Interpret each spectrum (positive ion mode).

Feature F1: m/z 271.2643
55.0553 11 C4H7+
57.0710 50 C4H9+
59.0502 2 C3H7O+
67.0553 2 C5H7+
69.0708 19 C5H9+
71.0501 2 C4H7O+
71.0865 31 C5H11+
73.0658 5 C4H9O+
81.0706 8 C6H9+
83.0864 18 C6H11+
85.1021 13 C6H13+
89.0604 6
93.0705 2 C7H9+
95.0861 8 C7H11+
97.0655 4 C6H9O+
97.1019 10 C7H13+
103.0759 35 C5H11O2+
107.0862 4 C8H11+
109.1020 4 C8H13+
111.0810 4 C7H11O+
111.1171 3 C8H15+
115.0761 2 C6H11O2+
117.0915 21 C6H13O2+
121.1016 5 C9H13+
125.0964 5 C8H13O+
131.1066 7 C7H15O2+
135.1170 5 C10H15+
139.1121 5 C9H15O+
145.1221 2
149.1328 2 C11H17+
163.1485 4
271.2632 100 precursor
ID: Likely formula C17H34O2 ([M+H]+, ion C17H35O2+). Likely class: Fatty Acyls. Estimated probability 0.99. Elutes at 841 s.
Possible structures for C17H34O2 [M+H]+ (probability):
  0.38 Methyl hexadecanoate, CCCCCCCCCCCCCCCC(=O)OC
  0.62 not listed

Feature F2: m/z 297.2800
55.0552 17 C4H7+
57.0710 48 C4H9+
63.0040 8
67.0552 18 C5H7+
69.0708 83 C5H9+
71.0865 48 C5H11+
81.0707 57 C6H9+
83.0861 67 C6H11+
85.1020 20 C6H13+
95.0862 73 C7H11+
97.0653 10 C6H9O+
97.1018 67 C7H13+
107.0863 42 C8H11+
107.9824 9
109.1019 41 C8H13+
111.0810 14 C7H11O+
111.1172 21 C8H15+
121.1018 68 C9H13+
123.1176 12 C9H15+
125.1331 14 C9H17+
135.1169 100 C10H15+
149.1207 10
149.1329 45 C11H17+
157.9114 10
163.1482 19 C12H19+
177.1649 15
232.9286 22
234.2303 10
247.2408 67
250.9374 18
265.2537 58 C18H33O+ loss of CH4O
283.0320 19
ID: The ion is C19H37O2+. Likely class: Fatty Acyls. Estimated probability 1.00. Elutes at 841 s.

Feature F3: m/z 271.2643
55.0554 12 C4H7+
57.0710 49 C4H9+
59.0502 4 C3H7O+
67.0552 4 C5H7+
69.0709 21 C5H9+
71.0865 32 C5H11+
73.0655 5 C4H9O+
81.0707 7 C6H9+
83.0863 22 C6H11+
85.1019 17 C6H13+
89.0603 6
93.0702 4 C7H9+
95.0862 7 C7H11+
97.0654 6 C6H9O+
97.1018 15 C7H13+
101.0603 2 C5H9O2+
103.0759 36 C5H11O2+
107.0863 5 C8H11+
109.1016 6 C8H13+
111.0809 6 C7H11O+
111.1174 2 C8H15+
117.0914 22 C6H13O2+
121.1013 6 C9H13+
125.0964 5 C8H13O+
131.1071 7 C7H15O2+
135.1170 5 C10H15+
139.1118 5 C9H15O+
149.1329 5 C11H17+
271.2632 100 precursor
ID: Likely formula C17H34O2 ([M+H]+, ion C17H35O2+). Likely class: Fatty Acyls. Estimated probability 0.99. Elutes at 843 s.
Possible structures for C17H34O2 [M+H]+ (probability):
  0.38 Methyl hexadecanoate, CCCCCCCCCCCCCCCC(=O)OC
  0.62 not listed

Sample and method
Organism: Streptomyces coelicolor
Instrument: Diones UltiMate 3000
Preparation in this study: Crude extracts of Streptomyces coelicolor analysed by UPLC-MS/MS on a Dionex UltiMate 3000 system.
Project: Streptomyces data August 2019
Accession: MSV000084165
